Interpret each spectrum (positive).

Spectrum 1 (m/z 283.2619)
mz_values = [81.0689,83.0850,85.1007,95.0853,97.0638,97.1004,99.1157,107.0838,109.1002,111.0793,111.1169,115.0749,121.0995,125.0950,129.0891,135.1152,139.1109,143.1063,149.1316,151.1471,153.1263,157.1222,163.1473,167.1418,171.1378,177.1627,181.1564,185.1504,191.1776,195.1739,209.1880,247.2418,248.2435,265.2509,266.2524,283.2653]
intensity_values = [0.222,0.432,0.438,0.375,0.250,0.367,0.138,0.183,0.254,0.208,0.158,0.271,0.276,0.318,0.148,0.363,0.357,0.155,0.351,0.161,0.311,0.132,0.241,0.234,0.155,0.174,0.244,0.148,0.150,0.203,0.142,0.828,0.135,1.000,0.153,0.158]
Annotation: Ion formula C18H35O2+; adduct and structure open. Confidence 1.00. Retention 6.4 min.
Assigned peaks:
  265.2509 C18H33O+ loss of H2O
  247.2418 C18H31+ loss of 2 H2O
  209.1880 C14H25O+ loss of C4H10O
  195.1739 C13H23O+ loss of C5H12O
  181.1564 C12H21O+
  171.1378 C10H19O2+
  167.1418 C11H19O+
  157.1222 C9H17O2+
  153.1263 C10H17O+
  151.1471 C11H19+
  149.1316 C11H17+
  143.1063 C8H15O2+
  139.1109 C9H15O+
  135.1152 C10H15+
  129.0891 C7H13O2+
  125.0950 C8H13O+
  121.0995 C9H13+
  115.0749 C6H11O2+
  111.1169 C8H15+
  111.0793 C7H11O+
  109.1002 C8H13+
  107.0838 C8H11+
  99.1157 C7H15+
  97.1004 C7H13+
  97.0638 C6H9O+
  95.0853 C7H11+
  85.1007 C6H13+
  83.0850 C6H11+
  81.0689 C6H9+

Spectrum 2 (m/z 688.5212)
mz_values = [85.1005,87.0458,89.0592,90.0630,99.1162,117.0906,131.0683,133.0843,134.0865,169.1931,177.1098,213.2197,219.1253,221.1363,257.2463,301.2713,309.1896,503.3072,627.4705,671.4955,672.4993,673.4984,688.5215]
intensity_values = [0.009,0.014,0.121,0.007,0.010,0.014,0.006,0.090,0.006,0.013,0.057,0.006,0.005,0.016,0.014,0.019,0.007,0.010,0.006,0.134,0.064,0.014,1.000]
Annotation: Ion C34H74NO12+, likely [M+NH4]+ of C34H70O12; structure open. Class: Organooxygen compounds. Confidence 0.88. Retention 6.5 min.
Candidates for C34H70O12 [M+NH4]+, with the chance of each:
  CCCCCCCCCCCCOCCOCCOCCOCCOCCOCCOCCOCCOCCOCCOCCO (0.48)
  not listed (0.52)
Assigned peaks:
  688.5215 precursor
  671.4955 C34H71O12+ loss of NH3
  503.3072 C22H47O12+
  309.1896 C14H29O7+
  301.2713 C18H37O3+
  257.2463 C16H33O2+
  221.1363 C10H21O5+
  213.2197 C14H29O+
  177.1098 C8H17O4+
  169.1931 C12H25+
  133.0843 C6H13O3+
  131.0683 C6H11O3+
  117.0906 C6H13O2+
  99.1162 C7H15+
  89.0592 C4H9O2+
  85.1005 C6H13+

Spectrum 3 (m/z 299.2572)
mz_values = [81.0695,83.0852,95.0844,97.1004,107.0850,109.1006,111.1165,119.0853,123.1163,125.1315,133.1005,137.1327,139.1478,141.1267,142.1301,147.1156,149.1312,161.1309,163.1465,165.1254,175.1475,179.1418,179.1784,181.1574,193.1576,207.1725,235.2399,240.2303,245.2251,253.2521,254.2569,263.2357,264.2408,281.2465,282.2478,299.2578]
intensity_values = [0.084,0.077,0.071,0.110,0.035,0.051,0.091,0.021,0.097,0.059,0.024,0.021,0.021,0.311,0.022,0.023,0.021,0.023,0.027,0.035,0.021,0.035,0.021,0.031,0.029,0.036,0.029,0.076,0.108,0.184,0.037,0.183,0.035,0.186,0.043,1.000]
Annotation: Ion formula C18H35O3+; adduct and structure open. Class: Fatty Acyls. Confidence 1.00. Retention 6.6 min.
Assigned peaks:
  299.2578 precursor
  281.2465 C18H33O2+ loss of H2O
  263.2357 C18H31O+ loss of 2 H2O
  253.2521 C17H33O+ loss of CH2O2
  245.2251 C18H29+ loss of 3 H2O
  235.2399 C17H31+ loss of CH2O2 + H2O
  181.1574 C12H21O+
  179.1784 C13H23+
  163.1465 C12H19+
  161.1309 C12H17+
  149.1312 C11H17+
  147.1156 C11H15+
  141.1267 C9H17O+
  139.1478 C10H19+
  137.1327 C10H17+
  133.1005 C10H13+
  125.1315 C9H17+
  123.1163 C9H15+
  119.0853 C9H11+
  111.1165 C8H15+
  109.1006 C8H13+
  107.0850 C8H11+
  97.1004 C7H13+
  95.0844 C7H11+
  83.0852 C6H11+
  81.0695 C6H9+

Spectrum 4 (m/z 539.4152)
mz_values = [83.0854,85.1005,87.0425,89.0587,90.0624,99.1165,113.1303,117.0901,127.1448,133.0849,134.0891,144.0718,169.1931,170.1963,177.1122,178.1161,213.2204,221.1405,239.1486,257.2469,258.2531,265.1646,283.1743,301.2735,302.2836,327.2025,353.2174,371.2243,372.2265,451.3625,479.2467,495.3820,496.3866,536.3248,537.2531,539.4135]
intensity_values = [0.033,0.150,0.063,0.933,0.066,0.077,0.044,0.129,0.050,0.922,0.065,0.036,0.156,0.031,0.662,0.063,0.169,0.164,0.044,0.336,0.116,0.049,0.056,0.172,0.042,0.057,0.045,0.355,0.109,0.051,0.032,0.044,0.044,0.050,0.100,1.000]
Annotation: Ion C28H59O9+, likely [M+H]+ of C28H58O9; structure open. Class: Organooxygen compounds. Confidence 0.97. Retention 6.6 min.
Candidates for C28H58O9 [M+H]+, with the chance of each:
  Octaethylene glycol monododecyl ether, CCCCCCCCCCCCOCCOCCOCCOCCOCCOCCOCCOCCO (0.50)
  not listed (0.50)
Assigned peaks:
  539.4135 precursor
  451.3625 C24H51O7+ loss of C4H8O2
  371.2243 C16H35O9+
  353.2174 C16H33O8+
  301.2735 C18H37O3+
  283.1743 C12H27O7+
  265.1646 C12H25O6+
  257.2469 C16H33O2+
  239.1486 C10H23O6+
  213.2204 C14H29O+
  177.1122 C8H17O4+
  169.1931 C12H25+
  133.0849 C6H13O3+
  117.0901 C6H13O2+
  99.1165 C7H15+
  89.0587 C4H9O2+
  87.0425 C4H7O2+
  85.1005 C6H13+

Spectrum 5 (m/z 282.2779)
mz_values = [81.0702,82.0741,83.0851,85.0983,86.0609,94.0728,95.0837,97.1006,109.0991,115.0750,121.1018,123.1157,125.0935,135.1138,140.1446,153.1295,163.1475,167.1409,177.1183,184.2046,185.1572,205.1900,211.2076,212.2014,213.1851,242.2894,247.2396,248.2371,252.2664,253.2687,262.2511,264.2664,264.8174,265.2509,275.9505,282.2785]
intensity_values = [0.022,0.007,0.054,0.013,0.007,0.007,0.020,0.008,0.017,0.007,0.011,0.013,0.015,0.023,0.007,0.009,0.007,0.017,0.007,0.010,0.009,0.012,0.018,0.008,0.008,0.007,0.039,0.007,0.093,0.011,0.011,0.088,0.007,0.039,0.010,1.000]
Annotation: Ion formula C18H36NO+; adduct and structure open. Confidence 0.99. Retention 6.3 min.
Assigned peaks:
  282.2785 precursor
  265.2509 C18H33O+ loss of NH3
  264.2664 C18H34N+ loss of H2O
  252.2664 C17H34N+ loss of CH2O
  248.2371 C17H30N+ loss of CH6O
  247.2396 C18H31+ loss of H2O + NH3
  212.2014 C13H26NO+ loss of C5H10
  184.2046 C12H26N+ loss of C6H10O
  167.1409 C11H19O+
  123.1157 C9H15+
  97.1006 C7H13+
  95.0837 C7H11+
  86.0609 C4H8NO+
  83.0851 C6H11+
  81.0702 C6H9+

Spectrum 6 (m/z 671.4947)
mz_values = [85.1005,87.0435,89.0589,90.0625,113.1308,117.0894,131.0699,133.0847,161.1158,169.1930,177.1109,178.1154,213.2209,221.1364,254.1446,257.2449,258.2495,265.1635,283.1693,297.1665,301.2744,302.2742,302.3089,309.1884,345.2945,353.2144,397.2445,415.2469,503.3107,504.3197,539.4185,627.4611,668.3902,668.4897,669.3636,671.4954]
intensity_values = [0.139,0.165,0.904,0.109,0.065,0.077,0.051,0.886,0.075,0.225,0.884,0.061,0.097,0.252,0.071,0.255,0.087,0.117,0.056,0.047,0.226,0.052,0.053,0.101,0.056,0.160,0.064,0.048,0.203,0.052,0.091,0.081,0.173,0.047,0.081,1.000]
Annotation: Ion C34H71O12+, likely [M+H]+ of C34H70O12; structure open. Class: Organooxygen compounds. Confidence 0.94. Retention 6.5 min.
Candidates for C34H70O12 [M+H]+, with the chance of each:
  CCCCCCCCCCCCOCCOCCOCCOCCOCCOCCOCCOCCOCCOCCOCCO (0.45)
  not listed (0.55)
Assigned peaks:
  671.4954 precursor
  627.4611 C32H67O11+ loss of C2H4O
  353.2144 C16H33O8+
  309.1884 C14H29O7+
  301.2744 C18H37O3+
  297.1665 C16H25O5+
  283.1693 C19H23O2+
  265.1635 C12H25O6+
  257.2449 C16H33O2+
  221.1364 C10H21O5+
  213.2209 C14H29O+
  177.1109 C8H17O4+
  169.1930 C12H25+
  161.1158 C8H17O3+
  133.0847 C6H13O3+
  131.0699 C6H11O3+
  117.0894 C6H13O2+
  113.1308 C8H17+
  89.0589 C4H9O2+
  87.0435 C4H7O2+
  85.1005 C6H13+

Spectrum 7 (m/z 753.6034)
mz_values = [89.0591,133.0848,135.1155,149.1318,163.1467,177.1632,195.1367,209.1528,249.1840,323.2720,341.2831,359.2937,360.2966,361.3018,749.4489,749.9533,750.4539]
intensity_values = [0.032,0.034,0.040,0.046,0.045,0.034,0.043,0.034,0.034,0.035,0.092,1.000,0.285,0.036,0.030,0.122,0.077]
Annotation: Ion formula C48H81O6+; adduct and structure open. Class: Steroids and steroid derivatives. Confidence 1.00. Retention 6.2 min.
Assigned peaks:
  359.2937 C24H39O2+
  341.2831 C24H37O+
  195.1367 C12H19O2+
  163.1467 C12H19+
  149.1318 C11H17+
  135.1155 C10H15+

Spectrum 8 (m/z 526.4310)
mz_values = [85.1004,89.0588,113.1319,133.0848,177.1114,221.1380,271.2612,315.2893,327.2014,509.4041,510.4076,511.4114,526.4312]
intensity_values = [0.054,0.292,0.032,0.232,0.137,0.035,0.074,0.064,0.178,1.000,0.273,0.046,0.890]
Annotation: Ion C27H60NO8+, likely [M+NH4]+ of C27H56O8; structure open. Class: Organooxygen compounds. Confidence 0.92. Retention 6.9 min.
Candidates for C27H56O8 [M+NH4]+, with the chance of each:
  CCCCCCCCCCCCCOCCOCCOCCOCCOCCOCCOCCO (0.23)
  CC(C)CCCCCCCCCCOCCOCCOCCOCCOCCOCCOCCO (0.16)
  not listed (0.61)
Assigned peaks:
  526.4312 precursor
  509.4041 C27H57O8+ loss of NH3
  327.2014 C14H31O8+
  271.2612 C17H35O2+
  85.1004 C6H13+

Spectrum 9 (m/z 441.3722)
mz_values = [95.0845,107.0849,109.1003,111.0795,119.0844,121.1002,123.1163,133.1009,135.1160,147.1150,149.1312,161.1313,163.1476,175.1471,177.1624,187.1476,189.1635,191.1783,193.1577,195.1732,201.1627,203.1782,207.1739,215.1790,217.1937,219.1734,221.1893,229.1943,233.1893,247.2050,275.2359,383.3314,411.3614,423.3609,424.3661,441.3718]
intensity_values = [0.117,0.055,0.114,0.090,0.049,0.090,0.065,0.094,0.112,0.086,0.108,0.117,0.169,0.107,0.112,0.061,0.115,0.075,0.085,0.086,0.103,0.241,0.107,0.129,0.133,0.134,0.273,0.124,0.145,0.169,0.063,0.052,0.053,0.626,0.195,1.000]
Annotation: [M+H]+ of C30H48O2. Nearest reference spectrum Soyaspongenol C, CC1(C)C=CC2(C)CCC3(C)C(=CCC4C5(C)CCC(O)C(C)(CO)C5CCC43C)C2C1; the fit is partial, so an isomer is as likely. Class: Lipids and lipid-like molecules > Prenol lipids. Retention 6.6 min.
Assigned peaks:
  441.3718 precursor
  423.3609 C30H47O+ loss of H2O
  247.2050 C17H27O+
  233.1893 C16H25O+
  229.1943 C17H25+
  221.1893 C15H25O+
  219.1734 C15H23O+
  217.1937 C16H25+
  215.1790 C16H23+
  203.1782 C15H23+
  201.1627 C15H21+
  191.1783 C14H23+
  189.1635 C14H21+
  187.1476 C14H19+
  177.1624 C13H21+
  175.1471 C13H19+
  163.1476 C12H19+
  161.1313 C12H17+
  149.1312 C11H17+
  147.1150 C11H15+
  135.1160 C10H15+
  133.1009 C10H13+
  123.1163 C9H15+
  121.1002 C9H13+
  119.0844 C9H11+
  111.0795 C7H11O+
  109.1003 C8H13+
  107.0849 C8H11+
  95.0845 C7H11+

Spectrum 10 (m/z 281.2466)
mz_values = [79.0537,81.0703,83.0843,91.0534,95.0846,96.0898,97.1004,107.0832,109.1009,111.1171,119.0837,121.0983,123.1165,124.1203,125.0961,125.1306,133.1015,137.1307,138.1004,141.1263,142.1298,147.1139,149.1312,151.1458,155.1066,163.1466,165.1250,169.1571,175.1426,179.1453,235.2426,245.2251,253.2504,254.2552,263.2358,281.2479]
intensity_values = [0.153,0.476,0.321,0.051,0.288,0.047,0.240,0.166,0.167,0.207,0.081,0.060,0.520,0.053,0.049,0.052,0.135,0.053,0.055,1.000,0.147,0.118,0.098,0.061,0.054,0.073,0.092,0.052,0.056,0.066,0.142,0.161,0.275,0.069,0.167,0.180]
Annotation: Ion formula C18H33O2+; adduct and structure open. Confidence 1.00. Retention 6.6 min.
Assigned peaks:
  281.2479 precursor
  263.2358 C18H31O+ loss of H2O
  253.2504 C17H33O+ loss of CO
  245.2251 C18H29+ loss of 2 H2O
  235.2426 C17H31+ loss of CH2O2
  169.1571 C11H21O+
  163.1466 C12H19+
  155.1066 C9H15O2+
  149.1312 C11H17+
  141.1263 C9H17O+
  137.1307 C10H17+
  133.1015 C10H13+
  125.1306 C9H17+
  125.0961 C8H13O+
  123.1165 C9H15+
  119.0837 C9H11+
  111.1171 C8H15+
  109.1009 C8H13+
  97.1004 C7H13+
  95.0846 C7H11+
  91.0534 C7H7+
  83.0843 C6H11+
  81.0703 C6H9+
  79.0537 C6H7+

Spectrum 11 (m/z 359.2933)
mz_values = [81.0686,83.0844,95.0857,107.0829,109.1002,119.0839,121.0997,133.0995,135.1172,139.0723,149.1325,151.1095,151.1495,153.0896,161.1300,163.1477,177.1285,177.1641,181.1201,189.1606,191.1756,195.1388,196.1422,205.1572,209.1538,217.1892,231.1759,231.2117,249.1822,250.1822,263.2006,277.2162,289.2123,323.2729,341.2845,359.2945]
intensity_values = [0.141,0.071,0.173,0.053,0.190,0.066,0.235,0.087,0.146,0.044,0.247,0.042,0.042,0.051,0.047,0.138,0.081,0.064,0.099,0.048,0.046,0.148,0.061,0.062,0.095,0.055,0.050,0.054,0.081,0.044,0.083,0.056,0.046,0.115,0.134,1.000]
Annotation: Ion formula C24H39O2+; adduct and structure open. Class: Steroids and steroid derivatives. Confidence 1.00. Retention 6.2 min.
Assigned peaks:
  359.2945 precursor
  341.2845 C24H37O+ loss of H2O
  323.2729 C24H35+ loss of 2 H2O
  289.2123 C19H29O2+ loss of C5H10
  277.2162 C18H29O2+ loss of C6H10
  263.2006 C17H27O2+ loss of C7H12
  249.1822 C16H25O2+
  209.1538 C13H21O2+
  205.1572 C14H21O+
  181.1201 C11H17O2+
  177.1641 C13H21+
  163.1477 C12H19+
  153.0896 C9H13O2+
  149.1325 C11H17+
  135.1172 C10H15+
  133.0995 C10H13+
  121.0997 C9H13+
  119.0839 C9H11+
  109.1002 C8H13+
  95.0857 C7H11+
  83.0844 C6H11+
  81.0686 C6H9+

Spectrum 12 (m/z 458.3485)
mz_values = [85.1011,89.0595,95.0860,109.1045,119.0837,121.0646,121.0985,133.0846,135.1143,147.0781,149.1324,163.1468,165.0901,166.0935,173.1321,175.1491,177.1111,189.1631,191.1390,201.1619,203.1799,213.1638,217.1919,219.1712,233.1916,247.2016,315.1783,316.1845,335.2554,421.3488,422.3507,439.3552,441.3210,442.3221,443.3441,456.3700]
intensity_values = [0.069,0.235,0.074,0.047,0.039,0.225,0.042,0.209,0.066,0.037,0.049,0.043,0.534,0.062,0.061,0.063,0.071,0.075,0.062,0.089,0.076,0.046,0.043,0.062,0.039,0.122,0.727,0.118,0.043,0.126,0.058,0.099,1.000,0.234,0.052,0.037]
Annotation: Ion C25H48NO6+, likely [M+NH4]+ of C25H44O6; structure open. Class: Benzene and substituted derivatives. Confidence 0.91. Retention 6.4 min.
Candidates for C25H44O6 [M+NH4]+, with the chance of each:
  CCCCCCC(C)(C)c1ccc(OCCOCCOCCOCCOCCO)cc1 (0.50)
  CCCCCCCCCc1ccc(OCCOCCOCCOCCOCCO)cc1 (0.06)
  CCC(C)CCC(CC)c1ccc(OCCOCCOCCOCCOCCO)cc1 (0.04)
  CCCCCC(C)(CC)c1ccc(OCCOCCOCCOCCOCCO)cc1 (0.04)
  not listed (0.36)
Assigned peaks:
  441.3210 C25H45O6+ loss of NH3
  315.1783 C16H27O6+
  213.1638 C16H21+
  203.1799 C15H23+
  201.1619 C15H21+
  189.1631 C14H21+
  173.1321 C13H17+
  165.0901 C10H13O2+
  163.1468 C12H19+
  149.1324 C11H17+
  121.0646 C8H9O+
  95.0860 C7H11+
  85.1011 C6H13+

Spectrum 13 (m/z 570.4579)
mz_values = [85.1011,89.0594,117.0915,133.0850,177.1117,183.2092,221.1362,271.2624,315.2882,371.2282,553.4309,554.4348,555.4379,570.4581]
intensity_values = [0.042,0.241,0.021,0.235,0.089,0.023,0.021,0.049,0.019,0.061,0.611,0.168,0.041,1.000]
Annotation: Ion C29H64NO9+, likely [M+NH4]+ of C29H60O9; structure open. Class: Organooxygen compounds. Confidence 0.97. Retention 6.9 min.
Candidates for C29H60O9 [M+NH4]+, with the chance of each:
  CCCCCCCCCCCCCOCCOCCOCCOCCOCCOCCOCCOCCO (0.33)
  CC(C)CCCCCCCCCCOCCOCCOCCOCCOCCOCCOCCOCCO (0.07)
  not listed (0.60)
Assigned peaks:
  570.4581 precursor
  553.4309 C29H61O9+ loss of NH3
  371.2282 C16H35O9+
  271.2624 C17H35O2+
  177.1117 C8H17O4+
  133.0850 C6H13O3+
  89.0594 C4H9O2+
  85.1011 C6H13+

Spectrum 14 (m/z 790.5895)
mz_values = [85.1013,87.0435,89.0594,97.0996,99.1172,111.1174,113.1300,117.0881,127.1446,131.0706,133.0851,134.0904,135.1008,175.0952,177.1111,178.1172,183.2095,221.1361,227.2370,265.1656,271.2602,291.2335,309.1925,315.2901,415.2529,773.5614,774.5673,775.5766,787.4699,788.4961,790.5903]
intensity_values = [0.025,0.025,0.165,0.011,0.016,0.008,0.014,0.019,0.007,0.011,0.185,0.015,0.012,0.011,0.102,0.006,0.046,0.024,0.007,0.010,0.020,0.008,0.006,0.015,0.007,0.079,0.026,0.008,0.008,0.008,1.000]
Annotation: Ion C39H84NO14+, likely [M+NH4]+ of C39H80O14; structure open. Class: Organooxygen compounds. Confidence 0.91. Retention 6.8 min.
Candidates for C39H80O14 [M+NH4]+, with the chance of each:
  CCCCCCCCCCCCCOCCOCCOCCOCCOCCOCCOCCOCCOCCOCCOCCOCCOCCO (0.37)
  CC(C)CCCCCCCCCCOCCOCCOCCOCCOCCOCCOCCOCCOCCOCCOCCOCCOCCO (0.06)
  not listed (0.57)
Assigned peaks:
  790.5903 precursor
  773.5614 C39H81O14+ loss of NH3
  415.2529 C18H39O10+
  271.2602 C17H35O2+
  221.1361 C10H21O5+
  183.2095 C13H27+
  177.1111 C8H17O4+
  175.0952 C8H15O4+
  135.1008 C6H15O3+
  133.0851 C6H13O3+
  131.0706 C6H11O3+
  111.1174 C8H15+
  99.1172 C7H15+
  97.0996 C7H13+
  89.0594 C4H9O2+
  87.0435 C4H7O2+
  85.1013 C6H13+

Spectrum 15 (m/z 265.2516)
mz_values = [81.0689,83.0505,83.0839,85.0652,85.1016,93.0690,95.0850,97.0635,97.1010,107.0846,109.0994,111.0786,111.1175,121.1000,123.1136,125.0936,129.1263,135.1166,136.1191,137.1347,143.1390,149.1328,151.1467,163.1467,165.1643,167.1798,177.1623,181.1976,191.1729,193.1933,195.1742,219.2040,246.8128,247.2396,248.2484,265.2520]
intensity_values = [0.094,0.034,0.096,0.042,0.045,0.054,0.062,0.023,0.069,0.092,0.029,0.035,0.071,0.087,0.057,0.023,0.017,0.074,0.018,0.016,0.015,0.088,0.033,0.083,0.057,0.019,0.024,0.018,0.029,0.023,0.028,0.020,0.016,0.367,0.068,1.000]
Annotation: Ion formula C18H33O+; adduct and structure open. Confidence 1.00. Retention 6.4 min.
Assigned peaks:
  265.2520 precursor
  247.2396 C18H31+ loss of H2O
  195.1742 C13H23O+ loss of C5H10
  193.1933 C14H25+ loss of C4H8O
  177.1623 C13H21+ loss of C5H12O
  167.1798 C12H23+ loss of C6H10O
  163.1467 C12H19+
  151.1467 C11H19+
  149.1328 C11H17+
  135.1166 C10H15+
  129.1263 C8H17O+
  121.1000 C9H13+
  111.1175 C8H15+
  111.0786 C7H11O+
  109.0994 C8H13+
  107.0846 C8H11+
  97.1010 C7H13+
  97.0635 C6H9O+
  95.0850 C7H11+
  93.0690 C7H9+
  85.1016 C6H13+
  85.0652 C5H9O+
  83.0839 C6H11+
  81.0689 C6H9+

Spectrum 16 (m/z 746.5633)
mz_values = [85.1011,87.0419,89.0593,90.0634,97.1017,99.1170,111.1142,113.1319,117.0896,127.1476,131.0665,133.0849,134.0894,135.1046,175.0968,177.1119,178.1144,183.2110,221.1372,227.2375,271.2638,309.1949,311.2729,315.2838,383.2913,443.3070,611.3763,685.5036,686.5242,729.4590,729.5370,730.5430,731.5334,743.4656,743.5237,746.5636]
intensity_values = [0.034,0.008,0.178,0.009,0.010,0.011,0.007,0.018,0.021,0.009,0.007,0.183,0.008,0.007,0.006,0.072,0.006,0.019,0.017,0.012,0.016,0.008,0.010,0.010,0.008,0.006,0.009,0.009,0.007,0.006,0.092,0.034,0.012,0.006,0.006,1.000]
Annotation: Ion C37H80NO13+, likely [M+NH4]+ of C37H76O13; structure open. Class: Organooxygen compounds. Confidence 0.95. Retention 6.8 min.
Candidates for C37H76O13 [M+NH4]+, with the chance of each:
  CCCCCCCCCCCCCOCCOCCOCCOCCOCCOCCOCCOCCOCCOCCOCCOCCO (0.34)
  CC(C)CCCCCCCCCCOCCOCCOCCOCCOCCOCCOCCOCCOCCOCCOCCOCCO (0.06)
  not listed (0.60)
Assigned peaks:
  746.5636 precursor
  729.5370 C37H77O13+ loss of NH3
  685.5036 C35H73O12+ loss of C2H7NO
  383.2913 C26H39O2+
  311.2729 C23H35+
  271.2638 C17H35O2+
  221.1372 C10H21O5+
  183.2110 C13H27+
  177.1119 C8H17O4+
  133.0849 C6H13O3+
  127.1476 C9H19+
  117.0896 C6H13O2+
  113.1319 C8H17+
  99.1170 C7H15+
  97.1017 C7H13+
  89.0593 C4H9O2+
  85.1011 C6H13+

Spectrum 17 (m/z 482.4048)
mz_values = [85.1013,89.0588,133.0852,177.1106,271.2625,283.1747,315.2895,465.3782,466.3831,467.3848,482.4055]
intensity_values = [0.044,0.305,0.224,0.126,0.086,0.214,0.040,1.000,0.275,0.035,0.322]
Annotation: Ion C25H56NO7+, likely [M+NH4]+ of C25H52O7; structure open. Class: Organooxygen compounds. Confidence 0.90. Retention 6.9 min.
Candidates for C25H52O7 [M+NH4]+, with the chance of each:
  CCCCCCCCCCCCCOCCOCCOCCOCCOCCOCCO (0.33)
  CC(C)CCCCCCCCCCOCCOCCOCCOCCOCCOCCO (0.15)
  not listed (0.52)
Assigned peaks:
  482.4055 precursor
  465.3782 C25H53O7+ loss of NH3
  283.1747 C12H27O7+
  85.1013 C6H13+

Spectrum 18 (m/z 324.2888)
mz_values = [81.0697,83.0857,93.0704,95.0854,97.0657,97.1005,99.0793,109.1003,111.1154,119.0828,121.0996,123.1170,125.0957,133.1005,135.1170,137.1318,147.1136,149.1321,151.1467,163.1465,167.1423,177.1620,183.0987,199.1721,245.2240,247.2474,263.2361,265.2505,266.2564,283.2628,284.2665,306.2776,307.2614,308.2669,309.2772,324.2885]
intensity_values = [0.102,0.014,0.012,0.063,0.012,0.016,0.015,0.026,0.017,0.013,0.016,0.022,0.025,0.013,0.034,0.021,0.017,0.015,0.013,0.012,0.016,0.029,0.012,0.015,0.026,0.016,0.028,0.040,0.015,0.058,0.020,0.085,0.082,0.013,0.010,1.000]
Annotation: Ion formula C20H38NO2+; adduct and structure open. Class: Organonitrogen compounds. Confidence 1.00. Retention 6.4 min.
Assigned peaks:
  324.2885 precursor
  307.2614 C20H35O2+ loss of NH3
  306.2776 C20H36NO+ loss of H2O
  283.2628 C18H35O2+ loss of C2H3N
  265.2505 C18H33O+ loss of C2H5NO
  263.2361 C18H31O+ loss of C2H7NO
  245.2240 C18H29+ loss of C2H9NO2
  177.1620 C13H21+
  167.1423 C11H19O+
  163.1465 C12H19+
  151.1467 C11H19+
  149.1321 C11H17+
  137.1318 C10H17+
  135.1170 C10H15+
  133.1005 C10H13+
  125.0957 C8H13O+
  123.1170 C9H15+
  121.0996 C9H13+
  111.1154 C8H15+
  109.1003 C8H13+
  99.0793 C6H11O+
  97.1005 C7H13+
  95.0854 C7H11+
  93.0704 C7H9+
  83.0857 C6H11+
  81.0697 C6H9+

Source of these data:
Species: Homo sapiens
Mass spectrometer: maXis impact HD
Preparation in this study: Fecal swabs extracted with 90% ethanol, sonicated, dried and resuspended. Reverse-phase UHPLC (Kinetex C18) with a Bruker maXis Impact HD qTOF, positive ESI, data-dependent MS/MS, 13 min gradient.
Extract: 90% ethanol-water
Method: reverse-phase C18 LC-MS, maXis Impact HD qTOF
Material: stool (fecal swab)
Title: American Gut Phase 1 - Metabolomics
Tags: human, stool, fecal, metabolome
MassIVE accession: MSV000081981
